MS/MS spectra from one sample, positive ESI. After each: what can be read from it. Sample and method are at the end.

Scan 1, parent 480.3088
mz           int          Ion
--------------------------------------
55.055       81           C4H7+
57.034       44           C3H5O+
57.070       40           C4H9+
67.055       69           C5H7+
69.070       97           C5H9+
81.070       116          C6H9+
83.086       128          C6H11+
85.101       42           C6H13+
88.039       54           C3H6NO2+
91.889       47
93.070       44           C7H9+
95.086       137          C7H11+
97.101       86           C7H13+
107.086      63           C8H11+
109.101      75           C8H13+
121.102      81           C9H13+
135.117      122          C10H15+
149.133      42           C11H17+
165.091      120          C10H13O2+
339.289      999          C21H39O3+ loss of C2H8NO4P
339.310      54
340.293      298
LPE 18:1, C23H46NO7P, [M+H]+; lysophosphatidylethanolamine by its class-specific fragments. RT 318 s.

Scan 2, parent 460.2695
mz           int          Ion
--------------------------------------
67.055       46           C5H7+
81.070       85           C6H9+
91.887       48
91.889       83
97.065       81           C6H9O+
107.086      47           C8H11+
109.101      84           C8H13+
117.934      47
119.086      999          C9H11+
120.089      63
133.065      69           C9H9O+
133.102      44           C10H13+
135.081      194          C9H11O+
151.075      48           C9H11O2+
165.091      653          C10H13O2+
166.094      55
168.017      54
179.972      49
273.743      51
281.139      65           C15H21O5+ loss of C11H17NO
308.294      70
377.717      58
Ion formula C26H38NO6+; adduct and structure open. RT 314 s.

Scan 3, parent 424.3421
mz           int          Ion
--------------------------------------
60.081       123          C3H10N+
81.070       71           C6H9+
83.086       34
85.029       999          C4H5O2+
86.032       51
90.977       49
95.086       59           C7H11+
109.101      45           C8H13+
144.102      35
165.091      36
355.263      111
373.273      37
424.342      214          C25H46NO4+ precursor
Ion formula C25H46NO4+; adduct and structure open. Likely class: Fatty Acyls. RT 321 s.

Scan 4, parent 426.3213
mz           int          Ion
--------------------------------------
81.070       59           C6H9+
95.086       71           C7H11+
105.070      61           C8H9+
107.086      57           C8H11+
119.086      54           C9H11+
129.066      47
133.102      45           C10H13+
147.117      67           C11H15+
159.117      76           C12H15+
161.133      61           C12H17+
199.149      42           C15H19+
213.165      60           C16H21+
227.143      61           C16H19O+ loss of C8H25NO4
241.196      43
245.154      76
261.186      43
319.243      56
337.254      71           C24H33O+ loss of H11NO4
355.263      999          C24H35O2+ loss of H9NO3
356.267      310
373.274      241          C24H37O3+ loss of 2 H2O + NH3
374.278      73
cholic acid, CC(CCC(=O)O)C1CCC2C3C(O)CC4CC(O)CCC4(C)C3CC(O)C12C or a close isomer (C24H40O5, [M+NH4]+). Likely class: Steroids and steroid derivatives. RT 302 s.
Structure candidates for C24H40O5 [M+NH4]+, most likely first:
- cholic acid, CC(CCC(=O)O)C1CCC2C3C(O)CC4CC(O)CCC4(C)C3CC(O)C12C: 0.45
- Muricholic acid, CC(CCC(=O)O)C1CCC2C3C(O)C(O)C4CC(O)CCC4(C)C3CCC12C: 0.10
- CC(CCC(=O)O)C1C(O)CC2C3C(O)CC4CCCCC4(C)C3CC(O)C21C: 0.07
- CC(CCC(=O)O)C1CC(O)C2C3CCC4CC(O)CCC4(C)C3C(O)CC12C: 0.05
- 1,3,12-Trihydroxycholan-24-oic acid, CC(CCC(=O)O)C1CCC2C3CCC4CC(O)CC(O)C4(C)C3CC(O)C12C: 0.04
- not listed: 0.29

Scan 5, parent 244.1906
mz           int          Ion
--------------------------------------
57.070       48           C4H9+ loss of C9H17NO3
69.070       50           C5H9+ loss of C8H17NO3
81.070       126          C6H9+ loss of C7H17NO3
83.086       62           C6H11+ loss of C7H15NO3
90.977       56
95.086       89           C7H11+ loss of C6H15NO3
107.086      142          C8H11+ loss of C5H15NO3
107.967      133
109.101      52           C8H13+ loss of C5H13NO3
111.081      59           C7H11O+ loss of C6H15NO2
114.092      54           C6H12NO+ loss of C7H14O2
121.102      99           C9H13+ loss of C4H13NO3
133.101      61           C10H13+ loss of C3H13NO3
149.133      60           C11H17+ loss of C2H9NO3
163.148      128          C12H19+ loss of CH7NO3
169.086      83
180.175      242          C12H22N+ loss of CH2O2 + H2O
181.159      78           C12H21O+ loss of CH5NO2
198.186      49           C12H24NO+ loss of CH2O2
208.170      116          C13H22NO+ loss of 2 H2O
226.180      999          C13H24NO2+ loss of H2O
227.184      140
Likely formula C13H25NO3 ([M+H]+, ion C13H26NO3+). RT 314 s.
Structure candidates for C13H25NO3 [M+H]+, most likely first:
- N-Undecanoylglycine, CCCCCCCCCCC(=O)NCC(=O)O: 0.21
- 13-amino-13-oxotridecanoic acid, NC(=O)CCCCCCCCCCCC(=O)O (in silico): 0.10
- not listed: 0.69

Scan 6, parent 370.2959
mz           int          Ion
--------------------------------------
60.081       124          C3H10N+
67.055       206          C5H7+
81.070       448          C6H9+
85.029       999          C4H5O2+
93.070       161          C7H9+
95.086       414          C7H11+
105.070      145          C8H9+
106.050      135          C3H8NO3+
107.086      147          C8H11+
109.101      212          C8H13+
121.102      226          C9H13+
123.117      134          C9H15+
135.117      193          C10H15+
145.101      122          C11H13+
149.133      213          C11H17+
161.133      114          C12H17+
243.211      362          C18H27+ loss of C3H13NO4
261.222      589          C18H29O+ loss of C3H11NO3
262.225      158
324.290      165          C20H38NO2+ loss of CH2O2
353.269      137          C21H37O4+ loss of NH3
354.300      116
Ion formula C21H40NO4+; adduct and structure open. Likely class: Fatty Acyls. RT 305 s.

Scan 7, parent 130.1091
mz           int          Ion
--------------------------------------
60.056       999
71.061       346          C3H7N2+ loss of CH5N3
72.081       46
74.024       37
84.045       181
84.081       149
85.051       201
86.097       255
87.004       212
88.004       196
88.023       95
88.076       81
88.087       163          C3H10N3+ loss of CH2N2
88.953       55
97.010       74
113.082      91           C4H9N4+ loss of NH3
113.964      176
115.964      59
130.109      707          C4H12N5+ precursor
Likely formula C4H11N5 ([M+H]+, ion C4H12N5+). Likely class: Organonitrogen compounds. RT 303 s.

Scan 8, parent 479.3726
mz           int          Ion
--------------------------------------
57.070       86           C4H9+
67.055       63           C5H7+
69.070       129          C5H9+
71.086       220          C5H11+
81.070       175          C6H9+
83.086       71           C6H11+
85.101       107          C6H13+
89.060       235
93.070       66           C7H9+
95.086       175          C7H11+
109.101      78           C8H13+
119.086      86           C9H11+
121.065      68           C8H9O+
123.117      52           C9H15+
133.086      86
149.096      55           C10H13O+
165.091      999          C10H13O2+
166.095      84
191.107      62           C12H15O2+
205.123      74           C13H17O2+
343.222      710
344.226      176
Likely formula C29H50O5 ([M+H]+, ion C29H51O5+). Likely class: Prenol lipids. RT 340 s.
Structure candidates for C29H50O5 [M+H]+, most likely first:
- Cc1c(C)c2c(c(C)c1O)CCC(C)(CCCC(C)CCCC(C)(O)CCC(O)C(C)(C)O)O2: 0.28
- Cc1c(C)c2c(c(C)c1O)CCC(C)(CCCC(CO)CCCC(CO)CCCC(C)CO)O2: 0.08
- CCC(O)C(O)CCC(C)(O)CCCC(C)CCCC1(C)CCc2c(C)c(O)c(C)c(C)c2O1: 0.07
- not listed: 0.57

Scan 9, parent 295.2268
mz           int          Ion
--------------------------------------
67.055       133          C5H7+
71.086       339          C5H11+
79.054       169          C6H7+
81.070       317          C6H9+
83.086       120          C6H11+
90.977       947
93.070       264          C7H9+
95.086       246          C7H11+
99.081       247          C6H11O+ loss of C12H20O2
107.086      223          C8H11+ loss of C10H20O3
109.102      106          C8H13+ loss of C10H18O3
119.086      96           C9H11+ loss of C9H20O3
121.101      278          C9H13+ loss of C9H18O3
133.101      135          C10H13+ loss of C8H18O3
135.117      363          C10H15+ loss of C8H16O3
149.133      130          C11H17+ loss of C7H14O3
151.112      130          C10H15O+ loss of C8H16O2
158.964      437
161.132      115          C12H17+ loss of C6H14O3
179.143      999          C12H19O+ loss of C6H12O2
180.147      142
277.216      336          C18H29O2+ loss of H2O
Likely formula C18H30O3 ([M+H]+, ion C18H31O3+). RT 332 s.

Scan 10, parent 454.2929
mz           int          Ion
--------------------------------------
57.070       111          C4H9+
59.050       60           C3H7O+
62.060       291          C2H8NO+
71.086       81           C5H11+
81.070       52           C6H9+
83.086       55           C6H11+
85.101       77           C6H13+
87.044       40           C4H7O2+
91.888       37
95.086       80           C7H11+
97.101       40
109.101      46           C8H13+
123.117      37
155.011      37
172.108      33
282.279      189          C18H36NO+ loss of C3H9O6P
283.283      39
313.274      999          C19H37O3+ loss of C2H8NO4P
314.277      267
318.210      48
393.241      33
[M+H]+ of LPE 16:0, C21H44NO7P (rule-based lipid annotation). RT 320 s.

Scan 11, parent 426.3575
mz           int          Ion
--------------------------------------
60.081       119          C3H10N+
69.070       49           C5H9+
81.070       58           C6H9+
83.086       38
85.029       999          C4H5O2+
86.032       33
91.888       32
95.086       76           C7H11+
97.101       36
121.102      35
144.102      36
149.133      44           C11H17+
151.076      51           C9H11O2+
165.091      221          C10H13O2+
166.054      36
166.095      51
355.263      337
356.267      87
367.285      37
373.274      147
374.278      32
426.358      423          C25H48NO4+ precursor
CAR 18:1, C25H47NO4, [M+H]+; acylcarnitine by its class-specific fragments. Double-bond position and branching are not determined. RT 334 s.

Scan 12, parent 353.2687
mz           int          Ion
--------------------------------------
55.055       229          C4H7+
57.070       241          C4H9+
67.055       669          C5H7+
69.070       407          C5H9+
71.086       844          C5H11+
79.054       250          C6H7+
81.070       999          C6H9+
83.086       232          C6H11+
89.060       423
93.070       467          C7H9+
95.086       703          C7H11+
97.101       293          C7H13+
99.081       352          C6H11O+
107.086      468          C8H11+
109.101      514          C8H13+
121.101      297          C9H13+
135.117      331          C10H15+
147.117      328          C11H15+
243.211      210          C18H27+ loss of C3H10O4
261.221      369          C18H29O+ loss of C3H8O3
279.232      309          C18H31O2+ loss of C3H6O2
353.269      487          C21H37O4+ precursor
Ion formula C21H37O4+; adduct and structure open. RT 324 s.

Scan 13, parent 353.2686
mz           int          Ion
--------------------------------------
67.055       545          C5H7+
69.070       187          C5H9+
79.054       261          C6H7+
81.070       999          C6H9+
93.070       470          C7H9+
95.086       831          C7H11+
105.070      174          C8H9+
107.086      429          C8H11+
109.101      498          C8H13+
121.101      571          C9H13+
123.117      229          C9H15+
131.086      242          C10H11+
135.117      401          C10H15+
145.101      204          C11H13+
147.117      165          C11H15+
149.133      370          C11H17+
159.117      195          C12H15+ loss of C9H22O4
161.133      213          C12H17+ loss of C9H20O4
163.148      231          C12H19+ loss of C9H18O4
173.133      243          C13H17+ loss of C8H20O4
243.211      359          C18H27+ loss of C3H10O4
261.222      776          C18H29O+ loss of C3H8O3
[M+H]+ of MG 18:3, C21H36O4. RT 298 s.

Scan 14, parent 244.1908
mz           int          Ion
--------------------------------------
55.055       39
69.070       62           C5H9+ loss of C8H17NO3
81.070       78           C6H9+ loss of C7H17NO3
83.086       108          C6H11+ loss of C7H15NO3
85.065       39
90.977       71
95.086       75           C7H11+ loss of C6H15NO3
101.060      43           C5H9O2+ loss of C8H17NO
107.086      62           C8H11+ loss of C5H15NO3
107.967      206
109.065      43           C7H9O+ loss of C6H17NO2
121.101      89           C9H13+ loss of C4H13NO3
123.117      44           C9H15+ loss of C4H11NO3
163.148      118          C12H19+ loss of CH7NO3
169.086      70
180.175      264          C12H22N+ loss of CH2O2 + H2O
181.097      39
181.159      57           C12H21O+ loss of CH5NO2
198.186      43           C12H24NO+ loss of CH2O2
208.170      129          C13H22NO+ loss of 2 H2O
226.180      999          C13H24NO2+ loss of H2O
227.184      157
Likely formula C13H25NO3 ([M+H]+, ion C13H26NO3+). Likely class: Fatty Acyls. RT 339 s.
Structure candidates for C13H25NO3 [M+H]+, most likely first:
- 13-amino-13-oxotridecanoic acid, NC(=O)CCCCCCCCCCCC(=O)O (in silico): 0.13
- N-Undecanoylglycine, CCCCCCCCCCC(=O)NCC(=O)O: 0.05
- not listed: 0.82

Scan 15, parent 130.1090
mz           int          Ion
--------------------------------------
60.056       999
71.061       293          C3H7N2+ loss of CH5N3
72.081       50
74.024       39
84.045       160
84.081       147
85.051       195
86.097       152
87.004       248
88.004       290
88.023       76
88.076       93
88.087       167          C3H10N3+ loss of CH2N2
88.953       43
97.010       168
113.082      94           C4H9N4+ loss of NH3
113.964      162
115.964      97
122.020      31
130.109      652          C4H12N5+ precursor
Likely formula C4H11N5 ([M+H]+, ion C4H12N5+). Likely class: Organonitrogen compounds. RT 320 s.

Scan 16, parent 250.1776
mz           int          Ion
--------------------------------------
57.070       51           C4H9+ loss of C9H16NNaO2
59.050       57           C3H7O+ loss of C10H18NNaO
90.977       86
95.086       114          C7H11+ loss of C6H14NNaO2
101.020      63
101.060      50           C5H9O2+ loss of C8H16NNa
107.086      62           C8H11+ loss of C5H14NNaO2
111.044      50           C6H7O2+ loss of C7H18NNa
119.086      53           C9H11+ loss of C4H14NNaO2
123.081      63           C8H11O+ loss of C5H14NNaO
138.056      55
147.191      55
167.188      50
250.178      999          C13H25NNaO2+ precursor
Ion formula C13H25NNaO2+; adduct and structure open. This ion alone may not settle the call. RT 338 s.

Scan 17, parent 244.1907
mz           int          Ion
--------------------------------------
81.070       105          C6H9+ loss of C7H17NO3
83.086       88           C6H11+ loss of C7H15NO3
91.889       54
95.086       127          C7H11+ loss of C6H15NO3
97.101       79           C7H13+ loss of C6H13NO3
107.086      104          C8H11+ loss of C5H15NO3
107.967      128
109.065      41           C7H9O+ loss of C6H17NO2
109.101      51           C8H13+ loss of C5H13NO3
121.101      105          C9H13+ loss of C4H13NO3
125.096      54           C8H13O+ loss of C5H13NO2
135.117      42           C10H15+ loss of C3H11NO3
163.148      133          C12H19+ loss of CH7NO3
169.086      105
173.133      49           C13H17+ loss of H9NO3
180.175      245          C12H22N+ loss of CH2O2 + H2O
181.159      73           C12H21O+ loss of CH5NO2
181.178      51
189.113      50
208.170      160          C13H22NO+ loss of 2 H2O
226.180      999          C13H24NO2+ loss of H2O
227.183      123
Likely formula C13H25NO3 ([M+H]+, ion C13H26NO3+). Likely class: Fatty Acyls. RT 327 s.
Structure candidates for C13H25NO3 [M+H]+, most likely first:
- 13-amino-13-oxotridecanoic acid, NC(=O)CCCCCCCCCCCC(=O)O (in silico): 0.21
- not listed: 0.79

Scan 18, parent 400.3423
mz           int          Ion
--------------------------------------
57.070       70           C4H9+
60.081       110          C3H10N+
69.070       47           C5H9+
71.086       76           C5H11+
81.070       38
83.086       48           C6H11+
85.028       999          C4H5O2+
85.101       52           C6H13+
86.032       56
91.890       50
95.086       82           C7H11+
97.101       45           C7H13+
100.076      52           C5H10NO+
109.101      46           C8H13+
123.117      43           C9H15+
133.061      38
137.060      89           C8H9O2+
144.102      42           C7H14NO2+
235.075      47
280.264      44           C18H34NO+ loss of C5H12O3
341.269      58           C20H37O4+ loss of C3H9N
400.342      343          C23H46NO4+ precursor
Lipid: CAR 16:0 (C23H45NO4, [M+H]+). RT 330 s.

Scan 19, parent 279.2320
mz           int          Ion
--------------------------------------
55.055       82           C4H7+
67.055       545          C5H7+
69.070       84           C5H9+
80.948       175
81.070       999          C6H9+ loss of C12H22O2
90.977       112
91.889       109
95.086       798          C7H11+ loss of C11H20O2
96.089       78
107.086      156          C8H11+ loss of C10H20O2
109.101      536          C8H13+ loss of C10H18O2
119.086      86           C9H11+ loss of C9H20O2
121.101      150          C9H13+ loss of C9H18O2
123.081      117          C8H11O+ loss of C10H20O
123.117      330          C9H15+ loss of C9H16O2
133.101      80           C10H13+ loss of C8H18O2
135.117      91           C10H15+ loss of C8H16O2
137.133      160          C10H17+ loss of C8H14O2
149.023      544
161.132      83           C12H17+ loss of C6H14O2
225.102      132
279.232      231          C18H31O2+ precursor
Ion formula C18H31O2+; adduct and structure open. Likely class: Fatty Acyls. RT 317 s.

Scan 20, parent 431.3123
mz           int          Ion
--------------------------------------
60.045       207          C2H6NO+
81.070       86           C6H9+
83.086       100          C6H11+
88.039       70           C3H6NO2+
90.977       245
97.101       78           C7H13+
106.050      537          C3H8NO3+
107.086      70           C8H11+
116.034      210          C4H6NO3+
119.086      181          C9H11+
135.081      96           C9H11O+
135.117      61           C10H15+
145.061      999          C5H9N2O3+
158.964      127
163.071      80           C5H11N2O4+
226.951      122
271.206      98           C19H27O+ loss of C3H16N2O5
280.264      164          C18H34NO+ loss of C4H9NO5
298.274      183          C18H36NO2+ loss of C4H7NO4
326.269      199          C19H36NO3+ loss of C3H7NO3
395.291      71           C22H39N2O4+ loss of 2 H2O
413.302      150          C22H41N2O5+ loss of H2O
Likely formula C22H42N2O6 ([M+H]+, ion C22H43N2O6+). Likely class: Carboxylic acids and derivatives. RT 320 s.
Structure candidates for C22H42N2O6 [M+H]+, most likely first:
- N-3-hydroxy-13-methyl-hexadecanoyl glycyl-serine, CC(C)CCCCCCCCCCCC(O)CC(=O)NCC(=O)NC(CO)C(=O)O: 0.30
- CCCCCCCCCCCCCCC(O)CC(=O)NCC(=O)NC(CO)C(=O)O (in silico): 0.03
- CCCC(C)CCCCCCCCCC(O)CC(=O)NCC(=O)NC(CO)C(=O)O: 0.03
- not listed: 0.64
